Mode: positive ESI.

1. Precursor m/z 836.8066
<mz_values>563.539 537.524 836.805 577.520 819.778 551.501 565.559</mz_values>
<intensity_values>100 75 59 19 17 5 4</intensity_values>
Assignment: Tentative composition C53H106NO5+. Retention time: 11.0 min.
Annotated peaks: 836.805 C53H106NO5+ precursor; 819.778 C53H103O5+ loss of NH3; 563.539 C37H71O3+; 551.501 C35H67O4+; 537.524 C35H69O3+

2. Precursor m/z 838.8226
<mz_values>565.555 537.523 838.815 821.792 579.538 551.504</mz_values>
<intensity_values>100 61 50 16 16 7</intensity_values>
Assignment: Tentative composition C53H108NO5+. Retention time: 11.3 min.
Annotated peaks: 838.815 C53H108NO5+ precursor; 821.792 C53H105O5+ loss of NH3; 565.555 C37H73O3+; 537.523 C35H69O3+

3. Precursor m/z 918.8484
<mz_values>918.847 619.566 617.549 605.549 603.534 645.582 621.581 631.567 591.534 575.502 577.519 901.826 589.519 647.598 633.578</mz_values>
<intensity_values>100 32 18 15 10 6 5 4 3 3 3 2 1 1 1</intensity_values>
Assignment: Lipid: TG 55:2 (C58H108O6, [M+NH4]+). Only the total of carbons and double bonds is known. Retention time: 11.0 min.
Annotated peaks: 918.847 C58H112NO6+ precursor; 901.826 C58H109O6+ loss of NH3; 645.582 C42H77O4+; 631.567 C41H75O4+; 621.581 C40H77O4+; 619.566 C40H75O4+; 617.549 C40H73O4+; 605.549 C39H73O4+; 603.534 C39H71O4+; 591.534 C38H71O4+; 577.519 C37H69O4+; 575.502 C37H67O4+

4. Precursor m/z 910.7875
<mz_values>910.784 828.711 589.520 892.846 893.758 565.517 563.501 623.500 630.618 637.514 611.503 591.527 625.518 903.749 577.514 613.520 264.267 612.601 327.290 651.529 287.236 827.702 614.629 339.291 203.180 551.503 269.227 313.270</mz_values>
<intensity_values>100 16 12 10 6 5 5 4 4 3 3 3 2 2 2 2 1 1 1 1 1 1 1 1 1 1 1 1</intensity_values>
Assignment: Ion formula C58H104NO6+; adduct and structure open. Likely class: Glycerolipids. (p = 0.99). Retention time: 10.4 min.
Annotated peaks: 910.784 C58H104NO6+ precursor; 893.758 C58H101O6+ loss of NH3; 828.711 C52H94NO6+ loss of C6H10; 630.618 C42H80NO2+; 625.518 C41H69O4+; 623.500 C41H67O4+; 613.520 C40H69O4+; 611.503 C40H67O4+; 589.520 C38H69O4+; 565.517 C36H69O4+; 563.501 C36H67O4+; 551.503 C35H67O4+; 339.291 C21H39O3+; 327.290 C20H39O3+; 287.236 C20H31O+; 269.227 C20H29+; 264.267 C18H34N+; 203.180 C15H23+

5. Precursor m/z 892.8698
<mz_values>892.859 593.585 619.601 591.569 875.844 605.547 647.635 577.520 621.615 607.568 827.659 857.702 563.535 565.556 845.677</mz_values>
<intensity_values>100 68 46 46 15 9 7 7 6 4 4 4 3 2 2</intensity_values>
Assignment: Tentative composition C57H114NO5+. Retention time: 11.5 min.
Annotated peaks: 875.844 C57H111O5+ loss of NH3; 647.635 C43H83O3+; 621.615 C41H81O3+; 619.601 C41H79O3+; 607.568 C39H75O4+; 593.585 C39H77O3+; 591.569 C39H75O3+

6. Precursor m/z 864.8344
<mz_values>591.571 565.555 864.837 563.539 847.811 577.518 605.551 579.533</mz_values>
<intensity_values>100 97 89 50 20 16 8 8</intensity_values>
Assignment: Tentative composition C55H110NO5+. Retention time: 11.3 min.
Annotated peaks: 864.837 C55H110NO5+ precursor; 847.811 C55H107O5+ loss of NH3; 591.571 C39H75O3+; 579.533 C37H71O4+; 565.555 C37H73O3+; 563.539 C37H71O3+

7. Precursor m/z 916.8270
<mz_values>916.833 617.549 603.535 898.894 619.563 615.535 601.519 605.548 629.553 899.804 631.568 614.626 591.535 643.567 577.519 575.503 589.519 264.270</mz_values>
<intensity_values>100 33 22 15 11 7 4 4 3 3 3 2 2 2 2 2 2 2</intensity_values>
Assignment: Lipid: TG 55:3 (C58H106O6, [M+NH4]+). Sum composition; the individual chains are not resolved. Retention time: 10.8 min.
Annotated peaks: 916.833 C58H110NO6+ precursor; 899.804 C58H107O6+ loss of NH3; 643.567 C42H75O4+; 631.568 C41H75O4+; 629.553 C41H73O4+; 619.563 C40H75O4+; 617.549 C40H73O4+; 615.535 C40H71O4+; 614.626 C42H80NO+; 605.548 C39H73O4+; 603.535 C39H71O4+; 601.519 C39H69O4+; 591.535 C38H71O4+; 589.519 C38H69O4+; 577.519 C37H69O4+; 575.503 C37H67O4+; 264.270 C18H34N+

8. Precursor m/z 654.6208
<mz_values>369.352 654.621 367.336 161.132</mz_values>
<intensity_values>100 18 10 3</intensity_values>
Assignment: CE 17:1, C44H76O2, [M+NH4]+; cholesteryl ester by its class-specific fragments. Retention time: 10.9 min.
Annotated peaks: 654.621 C44H80NO2+ precursor; 369.352 C27H45+; 367.336 C27H43+

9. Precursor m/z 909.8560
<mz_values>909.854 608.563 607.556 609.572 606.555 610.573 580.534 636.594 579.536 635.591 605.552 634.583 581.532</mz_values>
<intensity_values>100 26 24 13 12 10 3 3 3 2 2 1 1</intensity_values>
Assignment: Ion formula C56H113N2O6+; adduct and structure open. Another ion of the same compound would help confirm this. (p = 0.93). Retention time: 11.1 min.
Annotated peaks: 909.854 C56H113N2O6+ precursor; 636.594 C40H78NO4+; 608.563 C38H74NO4+; 580.534 C36H70NO4+; 579.536 C37H71O4+

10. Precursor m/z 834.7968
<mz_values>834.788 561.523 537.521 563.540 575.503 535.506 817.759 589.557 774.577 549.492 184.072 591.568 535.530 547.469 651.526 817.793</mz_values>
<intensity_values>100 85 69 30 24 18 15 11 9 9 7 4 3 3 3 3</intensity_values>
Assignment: C53H104NO5+; most likely C53H100O5 as [M+NH4]+. No structure assigned. Likely class: Glycerolipids. (p = 0.99). Retention time: 10.8 min.
Annotated peaks: 834.788 C53H104NO5+ precursor; 591.568 C39H75O3+; 589.557 C39H73O3+; 563.540 C37H71O3+; 561.523 C37H69O3+; 549.492 C35H65O4+; 535.506 C35H67O3+

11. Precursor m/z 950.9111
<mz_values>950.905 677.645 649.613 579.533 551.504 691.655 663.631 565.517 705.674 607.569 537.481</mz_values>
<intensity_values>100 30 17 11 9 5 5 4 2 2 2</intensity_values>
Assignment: [M+NH4]+ of TG 57:0, C60H116O6 (rule-based lipid annotation). Sum composition; the individual chains are not resolved. Retention time: 11.7 min.
Annotated peaks: 950.905 C60H120NO6+ precursor; 705.674 C46H89O4+; 677.645 C44H85O4+; 663.631 C43H83O4+; 649.613 C42H81O4+; 607.569 C39H75O4+; 579.533 C37H71O4+; 565.517 C36H69O4+; 551.504 C35H67O4+

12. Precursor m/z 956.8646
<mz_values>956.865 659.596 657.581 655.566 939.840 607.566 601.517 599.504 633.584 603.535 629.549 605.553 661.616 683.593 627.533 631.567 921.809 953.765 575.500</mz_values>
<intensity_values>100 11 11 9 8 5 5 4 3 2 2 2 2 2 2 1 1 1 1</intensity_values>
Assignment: Lipid: TG 58:4 (C61H110O6, [M+NH4]+). Only the total of carbons and double bonds is known. Retention time: 11.0 min.
Annotated peaks: 956.865 C61H114NO6+ precursor; 939.840 C61H111O6+ loss of NH3; 661.616 C43H81O4+; 659.596 C43H79O4+; 657.581 C43H77O4+; 655.566 C43H75O4+; 633.584 C41H77O4+; 631.567 C41H75O4+; 629.549 C41H73O4+; 627.533 C41H71O4+; 607.566 C39H75O4+; 605.553 C39H73O4+; 603.535 C39H71O4+; 601.517 C39H69O4+; 599.504 C39H67O4+

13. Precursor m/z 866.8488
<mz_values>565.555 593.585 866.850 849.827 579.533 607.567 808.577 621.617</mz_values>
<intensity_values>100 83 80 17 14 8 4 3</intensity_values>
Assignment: Tentative composition C55H112NO5+. Retention time: 11.5 min.
Annotated peaks: 866.850 C55H112NO5+ precursor; 849.827 C55H109O5+ loss of NH3; 593.585 C39H77O3+; 565.555 C37H73O3+

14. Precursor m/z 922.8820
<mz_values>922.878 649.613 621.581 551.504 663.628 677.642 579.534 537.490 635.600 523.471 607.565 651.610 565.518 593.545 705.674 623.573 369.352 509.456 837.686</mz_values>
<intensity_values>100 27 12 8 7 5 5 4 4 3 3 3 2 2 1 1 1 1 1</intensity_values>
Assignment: [M+NH4]+ of TG 55:0, C58H112O6 (rule-based lipid annotation). Only the total of carbons and double bonds is known. Retention time: 11.5 min.
Annotated peaks: 922.878 C58H116NO6+ precursor; 705.674 C46H89O4+; 677.642 C44H85O4+; 663.628 C43H83O4+; 649.613 C42H81O4+; 635.600 C41H79O4+; 621.581 C40H77O4+; 607.565 C39H75O4+; 579.534 C37H71O4+; 565.518 C36H69O4+; 551.504 C35H67O4+; 537.490 C34H65O4+; 523.471 C33H63O4+

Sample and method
Species: Homo sapiens
Sample metadata: method: positive mode QTOF; material: fasted plasma; clinical group: bipolar disorder (type I)
Dataset: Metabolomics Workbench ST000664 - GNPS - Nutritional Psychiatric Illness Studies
